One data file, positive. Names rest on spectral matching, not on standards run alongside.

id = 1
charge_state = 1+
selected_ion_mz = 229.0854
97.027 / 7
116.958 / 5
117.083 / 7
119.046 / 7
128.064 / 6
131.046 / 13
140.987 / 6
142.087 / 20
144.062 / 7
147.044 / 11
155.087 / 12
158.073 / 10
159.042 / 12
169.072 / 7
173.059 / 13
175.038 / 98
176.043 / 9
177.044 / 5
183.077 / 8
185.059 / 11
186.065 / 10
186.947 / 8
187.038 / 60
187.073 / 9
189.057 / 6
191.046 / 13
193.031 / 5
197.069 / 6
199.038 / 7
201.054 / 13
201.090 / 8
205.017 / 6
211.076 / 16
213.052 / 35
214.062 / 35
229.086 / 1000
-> Ion formula C14H13O3+; adduct and structure open. (p = 1.00). Retention 0.4 min.
Peaks:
  97.027: C5H5O2+ (loss of C9H8O)
  147.044: C9H7O2+ (loss of C5H6O)
  159.042: C10H7O2+ (loss of C4H6O)
  173.059: C11H9O2+ (loss of C3H4O)
  175.038: C10H7O3+ (loss of C4H6)
  185.059: C12H9O2+ (loss of C2H4O)
  187.038: C11H7O3+ (loss of C3H6)
  199.038: C12H7O3+ (loss of C2H6)
  201.054: C12H9O3+ (loss of C2H4)
  201.090: C13H13O2+ (loss of CO)
  211.076: C14H11O2+ (loss of H2O)
  229.086: precursor

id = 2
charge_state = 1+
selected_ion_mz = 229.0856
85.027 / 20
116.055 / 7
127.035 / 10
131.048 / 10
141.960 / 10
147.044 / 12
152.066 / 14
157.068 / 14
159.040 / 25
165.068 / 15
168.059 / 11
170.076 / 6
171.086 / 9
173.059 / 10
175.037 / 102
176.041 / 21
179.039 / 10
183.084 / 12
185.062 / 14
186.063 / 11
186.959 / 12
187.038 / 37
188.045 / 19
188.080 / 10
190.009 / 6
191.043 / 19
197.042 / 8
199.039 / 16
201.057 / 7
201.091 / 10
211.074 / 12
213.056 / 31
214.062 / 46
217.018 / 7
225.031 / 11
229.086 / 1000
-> Ion formula C14H13O3+; adduct and structure open. (p = 1.00). Retention 1.0 min.
Possible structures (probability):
  Marmesin, CC(C)(O)C1Cc2cc3ccc(=O)oc3cc2O1 as [M+H-H2O]+ 0.10
  2-prop-1-en-2-yl-2,3-dihydrofuro[2,3-g]chromen-6-one, C=C(C)C1Cc2cc3oc(=O)ccc3cc2O1 as [M+H]+ 0.06
  angenomalin, C=C(C)C1Cc2c(ccc3ccc(=O)oc23)O1 as [M+H]+ 0.06
  not listed 0.78
Peaks:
  85.027: C4H5O2+ (loss of C10H8O)
  131.048: C9H7O+ (loss of C5H6O2)
  147.044: C9H7O2+ (loss of C5H6O)
  165.068: C13H9+ (loss of CH2O2 + H2O)
  173.059: C11H9O2+ (loss of C3H4O)
  175.037: C10H7O3+ (loss of C4H6)
  187.038: C11H7O3+ (loss of C3H6)
  199.039: C12H7O3+ (loss of C2H6)
  201.091: C13H13O2+ (loss of CO)
  211.074: C14H11O2+ (loss of H2O)
  229.086: precursor

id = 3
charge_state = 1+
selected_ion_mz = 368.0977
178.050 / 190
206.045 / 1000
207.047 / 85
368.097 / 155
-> Ion C16H18NO9+, likely [M+H]+ of C16H17NO9; structure open. (p = 0.99). Retention 1.2 min.
Possible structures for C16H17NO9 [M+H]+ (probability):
  Xanthurenate-8-O-glucoside, O=C(O)c1cc(O)c2cccc(OC3OC(CO)C(O)C(O)C3O)c2n1 0.16
  not listed 0.84
Peaks:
  178.050: C9H8NO3+ (loss of C7H10O6)
  206.045: C10H8NO4+ (loss of C6H10O5)
  368.097: precursor

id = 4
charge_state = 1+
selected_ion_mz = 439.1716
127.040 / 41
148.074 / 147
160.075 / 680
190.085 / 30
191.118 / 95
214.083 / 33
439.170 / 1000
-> Ion C20H27N2O9+, likely [M+H]+ of C20H26N2O9; structure open. (p = 0.94). Retention 1.3 min.
Possible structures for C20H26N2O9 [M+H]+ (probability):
  CNCCc1c[nH]c2ccc(OC3OC(COC(=O)CC(=O)O)C(O)C(O)C3O)cc12 (in silico) 0.18
  not listed 0.82
Peaks:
  148.074: C9H10NO+
  160.075: C10H10NO+
  190.085: C11H12NO2+
  191.118: C11H15N2O+
  439.170: precursor

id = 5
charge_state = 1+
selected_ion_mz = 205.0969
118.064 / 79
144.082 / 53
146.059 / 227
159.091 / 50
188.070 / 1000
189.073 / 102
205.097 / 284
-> C11H12N2O2, seen as [M+H]+. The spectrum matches Tryptophan, OC(=O)C(N)Cc1c[nH]c2ccccc12 (MSI level 2). The spectrum does not separate it from O=C(O)CNCc1c[nH]c2ccccc12. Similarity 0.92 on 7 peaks. Retention 1.3 min.
Peaks:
  118.064: C8H8N+ (loss of C3H5NO2)
  146.059: C9H8NO+ (loss of C2H5NO)
  159.091: C10H11N2+ (loss of CH2O2)
  188.070: C11H10NO2+ (loss of NH3)
  205.097: precursor

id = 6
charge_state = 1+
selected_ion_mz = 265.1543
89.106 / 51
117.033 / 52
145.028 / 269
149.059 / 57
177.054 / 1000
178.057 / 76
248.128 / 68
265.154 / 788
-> [M+H]+ of Feruloylputrescine (C14H20N2O3); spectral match. COc1cc(C=CC(=O)NCCCCN)ccc1O. Compound class: Cinnamic acids and derivatives. Retention 1.5 min.
Peaks:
  89.106: C4H13N2+ (*NCCCCN)
  117.033: C8H5O+ (loss of C6H16N2O2)
  145.028: C9H5O2+ (loss of C5H16N2O)
  149.059: C9H9O2+ (*C=Cc1ccc(O)c(OC)c1)
  177.054: C10H9O3+ feruloyl acylium
  248.128: C14H18NO3+ (loss of NH3)
  265.154: precursor

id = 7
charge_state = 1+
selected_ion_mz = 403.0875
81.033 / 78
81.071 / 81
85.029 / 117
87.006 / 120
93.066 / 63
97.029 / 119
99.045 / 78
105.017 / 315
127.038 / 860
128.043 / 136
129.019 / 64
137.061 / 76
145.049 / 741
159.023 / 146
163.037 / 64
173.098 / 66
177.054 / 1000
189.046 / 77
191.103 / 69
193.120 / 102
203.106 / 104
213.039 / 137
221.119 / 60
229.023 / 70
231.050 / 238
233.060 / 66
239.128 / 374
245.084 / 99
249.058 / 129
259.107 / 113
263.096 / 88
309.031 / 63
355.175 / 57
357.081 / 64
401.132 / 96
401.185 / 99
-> Ion C16H19O12+, likely [M+H]+ of C16H18O12; structure open. (p = 0.91). Retention 1.6 min.
Peaks:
  81.033: C5H5O+
  85.029: C4H5O2+
  87.006: C3H3O3+
  97.029: C5H5O2+
  99.045: C5H7O2+
  105.017: C3H5O4+
  127.038: C6H7O3+
  129.019: C5H5O4+
  145.049: C6H9O4+
  177.054: C10H9O3+
  203.106: C13H15O2+ (loss of C3H4O10)
  213.039: C9H9O6+ (loss of C7H10O6)
  231.050: C9H11O7+ (loss of C7H8O5)
  249.058: C9H13O8+ (loss of C7H6O4)
  357.081: C15H17O10+ (loss of CH2O2)

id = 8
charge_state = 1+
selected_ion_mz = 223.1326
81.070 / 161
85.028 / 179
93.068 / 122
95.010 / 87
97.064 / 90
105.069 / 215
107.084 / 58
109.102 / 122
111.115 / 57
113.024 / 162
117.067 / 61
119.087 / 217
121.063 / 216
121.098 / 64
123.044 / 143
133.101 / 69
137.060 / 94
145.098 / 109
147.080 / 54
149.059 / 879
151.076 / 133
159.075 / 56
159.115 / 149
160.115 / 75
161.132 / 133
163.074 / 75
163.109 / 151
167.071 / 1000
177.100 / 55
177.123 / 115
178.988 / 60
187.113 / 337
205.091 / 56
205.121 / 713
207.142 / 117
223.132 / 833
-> Ion formula C13H19O3+; adduct and structure open. (p = 1.00). Retention 1.8 min.
Peaks:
  81.070: C6H9+ (loss of C7H10O3)
  85.028: C4H5O2+ (loss of C9H14O)
  93.068: C7H9+ (loss of C6H10O3)
  97.064: C6H9O+ (loss of C7H10O2)
  105.069: C8H9+ (loss of C5H10O3)
  109.102: C8H13+ (loss of C5H6O3)
  111.115: C8H15+ (loss of C5H4O3)
  113.024: C5H5O3+ (loss of C8H14)
  123.044: C7H7O2+ (loss of C6H12O)
  133.101: C10H13+ (loss of C3H6O3)
  137.060: C8H9O2+ (loss of C5H10O)
  147.080: C10H11O+ (loss of C3H8O2)
  149.059: C9H9O2+ (loss of C4H10O)
  151.076: C9H11O2+ (loss of C4H8O)
  161.132: C12H17+ (loss of CH2O3)
  163.074: C10H11O2+ (loss of C3H8O)
  167.071: C9H11O3+ (loss of C4H8)
  187.113: C13H15O+ (loss of 2 H2O)
  205.121: C13H17O2+ (loss of H2O)
  223.132: precursor

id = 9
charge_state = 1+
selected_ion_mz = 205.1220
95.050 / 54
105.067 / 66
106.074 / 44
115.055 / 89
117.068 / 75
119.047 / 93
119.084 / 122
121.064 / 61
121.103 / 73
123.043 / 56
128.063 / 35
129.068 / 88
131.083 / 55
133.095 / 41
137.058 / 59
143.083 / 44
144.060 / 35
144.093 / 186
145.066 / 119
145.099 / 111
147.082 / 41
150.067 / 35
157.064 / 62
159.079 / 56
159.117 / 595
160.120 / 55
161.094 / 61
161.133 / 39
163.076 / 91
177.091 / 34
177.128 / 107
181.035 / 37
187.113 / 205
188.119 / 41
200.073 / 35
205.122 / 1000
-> Ion formula C13H17O2+; adduct and structure open. (p = 1.00). Retention 1.9 min.
Peaks:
  115.055: C9H7+ (loss of C4H10O2)
  119.084: C9H11+ (loss of C4H6O2)
  121.064: C8H9O+ (loss of C5H8O)
  123.043: C7H7O2+ (loss of C6H10)
  129.068: C10H9+ (loss of C3H8O2)
  137.058: C8H9O2+ (loss of C5H8)
  145.066: C10H9O+ (loss of C3H8O)
  145.099: C11H13+ (loss of C2H4O2)
  157.064: C11H9O+ (loss of C2H8O)
  159.079: C11H11O+ (loss of C2H6O)
  159.117: C12H15+ (loss of CH2O2)
  161.133: C12H17+ (loss of CO2)
  163.076: C10H11O2+ (loss of C3H6)
  177.091: C11H13O2+ (loss of C2H4)
  177.128: C12H17O+ (loss of CO)
  187.113: C13H15O+ (loss of H2O)
  205.122: precursor

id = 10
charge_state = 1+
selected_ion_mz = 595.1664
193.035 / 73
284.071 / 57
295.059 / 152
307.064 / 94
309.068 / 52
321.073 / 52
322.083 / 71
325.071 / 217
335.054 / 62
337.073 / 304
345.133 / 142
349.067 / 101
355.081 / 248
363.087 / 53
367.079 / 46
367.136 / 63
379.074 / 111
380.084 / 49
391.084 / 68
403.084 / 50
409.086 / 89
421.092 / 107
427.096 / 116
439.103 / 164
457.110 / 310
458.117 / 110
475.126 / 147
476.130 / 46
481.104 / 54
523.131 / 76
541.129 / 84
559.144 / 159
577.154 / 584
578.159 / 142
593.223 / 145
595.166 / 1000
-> Level 3: C27H30O15 | [M+H]+ | Vicenin 2 or isomer | O=c1cc(-c2ccc(O)cc2)oc2c(C3OC(CO)C(O)C(O)C3O)c(O)c(C3OC(CO)C(O)C(O)C3O)c(O)c12. Belongs to Flavonoids. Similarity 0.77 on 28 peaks. Retention 1.9 min.
Peaks:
  295.059: C17H11O5+
  307.064: C11H15O10+
  321.073: C19H13O5+
  325.071: C18H13O6+
  337.073: C12H17O11+
  355.081: C19H15O7+
  391.084: C15H19O12+
  403.084: C16H19O12+ (loss of C11H12O3)
  439.103: C16H23O14+ (loss of C11H8O)
  457.110: C23H21O10+ (loss of C4H10O5)
  475.126: C23H23O11+ (loss of C4H8O4)
  541.129: C27H25O12+ (loss of 3 H2O)
  559.144: C27H27O13+ (loss of 2 H2O)
  577.154: C27H29O14+ (loss of H2O)
  595.166: precursor

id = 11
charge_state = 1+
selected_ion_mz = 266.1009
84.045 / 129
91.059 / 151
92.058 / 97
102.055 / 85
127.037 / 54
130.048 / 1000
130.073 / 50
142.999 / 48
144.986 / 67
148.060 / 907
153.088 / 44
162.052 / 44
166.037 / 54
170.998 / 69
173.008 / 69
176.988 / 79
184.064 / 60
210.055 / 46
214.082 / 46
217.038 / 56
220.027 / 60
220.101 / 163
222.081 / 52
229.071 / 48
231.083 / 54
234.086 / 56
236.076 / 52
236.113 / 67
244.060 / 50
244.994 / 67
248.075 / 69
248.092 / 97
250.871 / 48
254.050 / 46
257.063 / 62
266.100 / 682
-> Ion C13H16NO5+, likely [M+H]+ of C13H15NO5; structure open. Likely class: Carboxylic acids and derivatives. (p = 0.92). Retention 1.9 min.
Possible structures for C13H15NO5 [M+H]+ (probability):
  N-Phenylacetylglutamic acid, O=C(O)CCC(NC(=O)Cc1ccccc1)C(=O)O 0.21
  not listed 0.79
Peaks:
  84.045: C4H6NO+ (loss of C9H10O4)
  102.055: C4H8NO2+ (loss of C9H8O3)
  130.048: C5H8NO3+ (loss of C8H8O2)
  148.060: C5H10NO4+ (loss of C8H6O)
  248.092: C13H14NO4+ (loss of H2O)
  266.100: precursor

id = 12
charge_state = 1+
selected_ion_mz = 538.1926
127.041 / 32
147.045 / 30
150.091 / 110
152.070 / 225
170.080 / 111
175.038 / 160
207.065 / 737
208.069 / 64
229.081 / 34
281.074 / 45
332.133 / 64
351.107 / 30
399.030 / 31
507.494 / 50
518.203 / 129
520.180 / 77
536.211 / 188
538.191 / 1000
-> Ion C25H32NO12+, likely [M+H]+ of C25H31NO12; structure open. (p = 0.94). Retention 2.0 min.
Possible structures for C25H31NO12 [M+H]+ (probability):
  COc1cc(C=CC(=O)OCC2OC(OCc3cnc(C)c(O)c3CO)C(O)C(O)C2O)cc(OC)c1O (in silico) 0.18
  not listed 0.82
Peaks:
  147.045: C9H7O2+
  150.091: C9H12NO+
  152.070: C8H10NO2+
  170.080: C8H12NO3+
  175.038: C10H7O3+
  207.065: C11H11O4+
  332.133: C14H22NO8+
  351.107: C17H19O8+ (loss of C8H13NO4)
  520.180: C25H30NO11+ (loss of H2O)
  538.191: precursor

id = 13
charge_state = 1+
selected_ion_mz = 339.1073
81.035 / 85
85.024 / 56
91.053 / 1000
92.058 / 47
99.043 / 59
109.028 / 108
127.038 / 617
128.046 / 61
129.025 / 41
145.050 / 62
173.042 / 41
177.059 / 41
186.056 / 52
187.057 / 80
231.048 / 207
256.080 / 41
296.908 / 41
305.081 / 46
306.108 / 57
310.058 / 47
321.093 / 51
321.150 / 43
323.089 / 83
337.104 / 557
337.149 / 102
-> Ion formula C16H19O8+; adduct and structure open. (p = 0.95). Retention 2.2 min.
Possible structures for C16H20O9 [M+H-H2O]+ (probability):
  O=C(O)CC(=O)OCC1OC(OCc2ccccc2)C(O)C(O)C1O 0.30
  not listed 0.70
Peaks:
  81.035: C5H5O+
  91.053: C7H7+
  99.043: C5H7O2+
  109.028: C6H5O2+
  127.038: C6H7O3+
  145.050: C6H9O4+ (loss of C10H10O4)
  231.048: C9H11O7+ (loss of C7H8O)

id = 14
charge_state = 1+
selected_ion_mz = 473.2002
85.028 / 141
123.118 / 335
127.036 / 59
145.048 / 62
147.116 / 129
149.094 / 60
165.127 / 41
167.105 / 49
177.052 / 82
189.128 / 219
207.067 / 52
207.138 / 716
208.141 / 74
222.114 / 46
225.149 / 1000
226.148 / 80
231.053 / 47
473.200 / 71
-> Ion formula C22H33O11+; adduct and structure open. (p = 0.99). Retention 2.2 min.
Peaks:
  85.028: C4H5O2+
  123.118: C9H15+
  145.048: C6H9O4+
  147.116: C11H15+
  165.127: C11H17O+
  167.105: C10H15O2+
  189.128: C13H17O+
  207.138: C13H19O2+
  225.149: C13H21O3+
  473.200: precursor

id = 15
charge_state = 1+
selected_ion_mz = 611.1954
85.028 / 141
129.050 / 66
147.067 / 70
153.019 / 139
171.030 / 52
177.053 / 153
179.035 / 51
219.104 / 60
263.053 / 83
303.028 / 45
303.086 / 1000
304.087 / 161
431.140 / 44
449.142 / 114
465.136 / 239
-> [M+H]+ of C28H34O15. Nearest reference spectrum Hesperidin, COc1ccc(C2CC(=O)c3c(O)cc(OC4OC(COC5OC(C)C(O)C(O)C5O)C(O)C(O)C4O)cc3O2)cc1O; the fit is partial, so an isomer is as likely. Ambiguous: 7-[(2-O-alpha-L-Rhamnopyranosyl-beta-D-glucopyranosyl)oxy]-4',5-dihydroxy-3'-methoxyflavanone (COc1cc(C2CC(=O)c3c(O)cc(OC4OC(CO)C(O)C(O)C4OC4OC(C)C(O)C(O)C4O)cc3O2)ccc1O) fits too. Retention 2.2 min.
Peaks:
  85.028: C4H5O2+
  153.019: C7H5O4+
  177.053: C10H9O3+
  263.053: C13H11O6+
  303.086: C16H15O6+
  431.140: C15H27O14+ (loss of C13H8O)
  449.142: C22H25O10+ (loss of C6H10O5)

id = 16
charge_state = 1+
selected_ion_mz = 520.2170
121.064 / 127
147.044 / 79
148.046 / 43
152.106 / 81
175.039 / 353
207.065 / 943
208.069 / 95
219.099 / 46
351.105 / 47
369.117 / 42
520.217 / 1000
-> Ion formula C26H34NO10+; adduct and structure open. Likely class: Cinnamic acids and derivatives. (p = 0.99). Retention 2.3 min.
Peaks:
  121.064: C8H9O+
  147.044: C9H7O2+
  152.106: C9H14NO+
  175.039: C10H7O3+
  207.065: C11H11O4+
  351.105: C17H19O8+ (loss of C9H15NO2)
  369.117: C17H21O9+ (loss of C9H13NO)
  520.217: precursor

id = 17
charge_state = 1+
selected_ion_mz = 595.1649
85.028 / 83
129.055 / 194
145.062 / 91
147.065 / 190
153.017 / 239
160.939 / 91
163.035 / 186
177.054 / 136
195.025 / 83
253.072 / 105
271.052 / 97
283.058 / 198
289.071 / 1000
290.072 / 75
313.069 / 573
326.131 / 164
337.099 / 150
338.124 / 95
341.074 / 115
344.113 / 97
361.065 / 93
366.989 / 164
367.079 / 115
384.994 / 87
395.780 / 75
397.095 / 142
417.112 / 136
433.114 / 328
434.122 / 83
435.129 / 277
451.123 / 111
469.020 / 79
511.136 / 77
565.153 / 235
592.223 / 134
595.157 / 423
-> Ion formula C27H31O15+; adduct and structure open. (p = 0.90). Retention 2.3 min.
Peaks:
  85.028: C4H5O2+
  129.055: C6H9O3+
  147.065: C6H11O4+
  153.017: C7H5O4+
  177.054: C10H9O3+
  253.072: C12H13O6+
  283.058: C16H11O5+
  289.071: C15H13O6+
  313.069: C17H13O6+
  337.099: C9H21O13+
  341.074: C11H17O12+
  367.079: C20H15O7+
  397.095: C14H21O13+ (loss of C13H10O2)
  433.114: C21H21O10+ (loss of C6H10O5)
  451.123: C21H23O11+ (loss of C6H8O4)
  469.020: C18H13O15+ (loss of C9H18)
  565.153: C26H29O14+ (loss of CH2O)

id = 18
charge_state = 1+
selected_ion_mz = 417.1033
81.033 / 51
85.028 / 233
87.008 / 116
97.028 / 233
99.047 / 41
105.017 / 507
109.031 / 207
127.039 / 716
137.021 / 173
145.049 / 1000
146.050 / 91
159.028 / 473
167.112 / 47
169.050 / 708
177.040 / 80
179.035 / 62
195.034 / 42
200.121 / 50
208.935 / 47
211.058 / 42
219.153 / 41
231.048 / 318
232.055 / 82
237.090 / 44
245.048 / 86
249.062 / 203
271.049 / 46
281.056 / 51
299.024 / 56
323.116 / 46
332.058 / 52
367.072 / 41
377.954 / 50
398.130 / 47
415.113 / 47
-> Ion C17H21O12+, likely [M+H]+ of C17H20O12; structure open. (p = 0.97). Retention 2.4 min.
Peaks:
  81.033: C5H5O+
  85.028: C4H5O2+
  87.008: C3H3O3+
  97.028: C5H5O2+
  105.017: C3H5O4+
  127.039: C6H7O3+
  145.049: C6H9O4+
  159.028: C6H7O5+
  169.050: C8H9O4+
  177.040: C6H9O6+
  179.035: C9H7O4+
  211.058: C10H11O5+
  231.048: C9H11O7+ (loss of C8H10O5)
  237.090: C16H13O2+ (loss of CH8O10)
  245.048: C6H13O10+ (loss of C11H8O2)
  249.062: C9H13O8+ (loss of C8H8O4)
  299.024: C8H11O12+ (loss of C9H10)

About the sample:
Source: Citrus sinensis
MS platform: maXis 4G
Preparation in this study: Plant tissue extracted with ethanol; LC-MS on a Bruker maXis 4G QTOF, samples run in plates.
Sample metadata: genotype: rootstock: Swingle; health: Sick; hlb disease rating: 5; strain: Valencia; material: Leaf
Data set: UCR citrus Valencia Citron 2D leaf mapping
